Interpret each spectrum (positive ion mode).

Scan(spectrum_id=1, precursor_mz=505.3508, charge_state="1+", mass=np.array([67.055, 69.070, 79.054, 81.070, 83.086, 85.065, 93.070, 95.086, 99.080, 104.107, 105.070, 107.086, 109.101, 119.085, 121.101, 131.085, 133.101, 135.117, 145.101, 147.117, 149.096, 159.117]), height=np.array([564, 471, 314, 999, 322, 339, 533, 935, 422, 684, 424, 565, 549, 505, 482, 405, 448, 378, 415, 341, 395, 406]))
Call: Composition C30H49O6+; not identified further. Estimated probability 1.00. Retention time: 297 s.
Peak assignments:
  159.117 C12H15+
  149.096 C10H13O+
  147.117 C11H15+
  145.101 C11H13+
  135.117 C10H15+
  133.101 C10H13+
  131.085 C10H11+
  119.085 C9H11+
  109.101 C8H13+
  107.086 C8H11+
  105.070 C8H9+
  99.080 C6H11O+
  95.086 C7H11+
  93.070 C7H9+
  85.065 C5H9O+
  83.086 C6H11+
  81.070 C6H9+
  79.054 C6H7+
  69.070 C5H9+
  67.055 C5H7+

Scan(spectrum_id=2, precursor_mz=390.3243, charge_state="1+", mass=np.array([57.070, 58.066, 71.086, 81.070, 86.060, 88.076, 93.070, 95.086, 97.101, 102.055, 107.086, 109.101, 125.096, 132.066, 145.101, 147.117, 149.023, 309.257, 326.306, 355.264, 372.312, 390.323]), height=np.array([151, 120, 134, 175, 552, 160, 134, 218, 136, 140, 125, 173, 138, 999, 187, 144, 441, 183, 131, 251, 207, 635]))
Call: Likely formula C21H43NO5 ([M+H]+, ion C21H44NO5+). Estimated probability 0.93. Retention time: 299 s.
Peak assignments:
  390.323 C21H44NO5+ precursor
  372.312 C21H42NO4+ loss of H2O
  326.306 C20H40NO2+ loss of CH2O2 + H2O
  147.117 C11H15+
  145.101 C11H13+
  132.066 C5H10NO3+
  125.096 C8H13O+
  109.101 C8H13+
  107.086 C8H11+
  102.055 C4H8NO2+
  97.101 C7H13+
  95.086 C7H11+
  93.070 C7H9+
  88.076 C4H10NO+
  86.060 C4H8NO+
  81.070 C6H9+
  71.086 C5H11+
  58.066 C3H8N+
  57.070 C4H9+

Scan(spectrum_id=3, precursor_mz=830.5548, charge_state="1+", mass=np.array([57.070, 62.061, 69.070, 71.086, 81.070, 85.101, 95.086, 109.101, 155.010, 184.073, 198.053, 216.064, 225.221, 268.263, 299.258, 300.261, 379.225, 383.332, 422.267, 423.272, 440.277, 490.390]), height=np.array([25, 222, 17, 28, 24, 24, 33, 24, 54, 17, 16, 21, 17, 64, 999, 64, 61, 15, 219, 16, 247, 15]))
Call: Not annotated. Retention time: 300 s.

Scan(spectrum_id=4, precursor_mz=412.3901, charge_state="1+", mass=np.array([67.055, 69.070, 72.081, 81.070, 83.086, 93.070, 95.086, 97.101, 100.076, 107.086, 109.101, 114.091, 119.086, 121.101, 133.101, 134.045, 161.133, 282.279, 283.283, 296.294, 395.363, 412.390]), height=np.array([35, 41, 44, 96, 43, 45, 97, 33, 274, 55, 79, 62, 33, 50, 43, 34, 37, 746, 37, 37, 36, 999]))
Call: Best ion formula, uncertain: C24H50N3O2+. Estimated probability 0.58. Retention time: 301 s.
Peak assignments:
  412.390 C24H50N3O2+ precursor
  395.363 C24H47N2O2+ loss of NH3
  296.294 C19H38NO+
  282.279 C18H36NO+
  161.133 C12H17+
  133.101 C10H13+
  119.086 C9H11+
  114.091 C6H12NO+
  109.101 C8H13+
  107.086 C8H11+
  100.076 C5H10NO+
  97.101 C7H13+
  95.086 C7H11+
  93.070 C7H9+
  83.086 C6H11+
  81.070 C6H9+
  72.081 C4H10N+
  69.070 C5H9+
  67.055 C5H7+

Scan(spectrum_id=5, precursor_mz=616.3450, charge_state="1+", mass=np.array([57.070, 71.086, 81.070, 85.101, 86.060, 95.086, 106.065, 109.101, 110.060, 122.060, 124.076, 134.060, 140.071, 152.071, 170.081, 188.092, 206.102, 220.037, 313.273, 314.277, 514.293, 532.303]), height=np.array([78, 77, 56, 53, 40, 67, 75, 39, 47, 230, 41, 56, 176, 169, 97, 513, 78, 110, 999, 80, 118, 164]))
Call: Likely formula C27H54NO12P ([M+H]+, ion C27H55NO12P+). Class: Glycerophospholipids. Estimated probability 0.95. Retention time: 302 s.
Peak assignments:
  532.303 C26H47NO8P+ loss of CH8O4
  514.293 C26H45NO7P+
  313.273 C19H37O3+
  220.037 C7H11NO5P+
  206.102 C8H16NO5+
  188.092 C8H14NO4+
  170.081 C8H12NO3+
  152.071 C8H10NO2+
  140.071 C7H10NO2+
  134.060 C8H8NO+
  124.076 C7H10NO+
  122.060 C7H8NO+
  110.060 C6H8NO+
  106.065 C7H8N+
  95.086 C7H11+
  86.060 C4H8NO+
  85.101 C6H13+
  81.070 C6H9+
  71.086 C5H11+
  57.070 C4H9+
Chance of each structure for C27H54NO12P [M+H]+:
  CCCCCCCCCCCCCCCC(=O)OCC(O)COP(=O)(O)OCCNCC1(O)OCC(O)C(O)C1O, p=0.24
  CCCCCCCCCCCCCCCC(=O)OC(CO)COP(=O)(O)OCCNCC1(O)OCC(O)C(O)C1O, p=0.09
  something else, p=0.67

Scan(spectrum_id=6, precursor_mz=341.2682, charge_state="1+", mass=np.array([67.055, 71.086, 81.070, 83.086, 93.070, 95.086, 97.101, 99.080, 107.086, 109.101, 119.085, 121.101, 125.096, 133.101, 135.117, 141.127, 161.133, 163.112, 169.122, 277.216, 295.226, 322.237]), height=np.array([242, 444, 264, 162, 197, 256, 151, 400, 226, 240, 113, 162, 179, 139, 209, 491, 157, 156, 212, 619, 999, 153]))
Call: Likely formula C20H36O4 ([M+H]+, ion C20H37O4+). Estimated probability 0.92. Retention time: 302 s.
Peak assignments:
  295.226 C18H31O3+ loss of C2H6O
  277.216 C18H29O2+ loss of C2H8O2
  169.122 C10H17O2+
  163.112 C11H15O+
  161.133 C12H17+
  141.127 C9H17O+
  135.117 C10H15+
  133.101 C10H13+
  125.096 C8H13O+
  119.085 C9H11+
  109.101 C8H13+
  107.086 C8H11+
  99.080 C6H11O+
  97.101 C7H13+
  95.086 C7H11+
  93.070 C7H9+
  83.086 C6H11+
  81.070 C6H9+
  71.086 C5H11+
  67.055 C5H7+

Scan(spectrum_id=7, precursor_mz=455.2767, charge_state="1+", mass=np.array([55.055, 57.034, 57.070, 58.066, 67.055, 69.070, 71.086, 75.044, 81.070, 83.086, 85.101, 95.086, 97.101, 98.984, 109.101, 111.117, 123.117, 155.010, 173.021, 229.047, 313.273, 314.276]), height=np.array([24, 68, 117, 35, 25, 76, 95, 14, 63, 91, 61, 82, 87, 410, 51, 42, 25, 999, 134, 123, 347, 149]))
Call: Likely formula C21H43O8P ([M+H]+, ion C21H44O8P+). Class: Glycerophospholipids. Estimated probability 0.95. Retention time: 303 s.
Peak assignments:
  313.273 C19H37O3+
  229.047 C6H14O7P+
  173.021 C3H10O6P+
  155.010 C3H8O5P+
  111.117 C8H15+
  109.101 C8H13+
  98.984 H4O4P+
  97.101 C7H13+
  95.086 C7H11+
  85.101 C6H13+
  83.086 C6H11+
  81.070 C6H9+
  71.086 C5H11+
  69.070 C5H9+
  57.070 C4H9+
  57.034 C3H5O+

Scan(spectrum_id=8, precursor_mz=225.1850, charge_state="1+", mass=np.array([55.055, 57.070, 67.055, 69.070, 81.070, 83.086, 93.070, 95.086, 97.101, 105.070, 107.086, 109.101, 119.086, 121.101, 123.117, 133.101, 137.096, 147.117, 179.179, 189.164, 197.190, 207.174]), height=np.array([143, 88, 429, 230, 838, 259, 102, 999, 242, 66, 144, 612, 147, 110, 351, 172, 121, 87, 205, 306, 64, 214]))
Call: Composition C14H25O2+; not identified further. Estimated probability 1.00. Retention time: 305 s.
Peak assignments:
  207.174 C14H23O+ loss of H2O
  197.190 C13H25O+ loss of CO
  189.164 C14H21+ loss of 2 H2O
  179.179 C13H23+ loss of CH2O2
  147.117 C11H15+ loss of C3H10O2
  137.096 C9H13O+ loss of C5H12O
  123.117 C9H15+
  119.086 C9H11+
  109.101 C8H13+
  107.086 C8H11+
  105.070 C8H9+
  97.101 C7H13+
  95.086 C7H11+
  93.070 C7H9+
  83.086 C6H11+
  81.070 C6H9+
  69.070 C5H9+
  67.055 C5H7+
  57.070 C4H9+
  55.055 C4H7+

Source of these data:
Sample origin: Homo sapiens
Mass spectrometer: Q Exactive
Extract: ethanol-water (9:1)
Method: C18 positive ESI, Q Exactive
Material: feces
Clinical group: healthy
Project: Amerindians UrbanizationGradient
Tags: feces, urine, skin, urban
MassIVE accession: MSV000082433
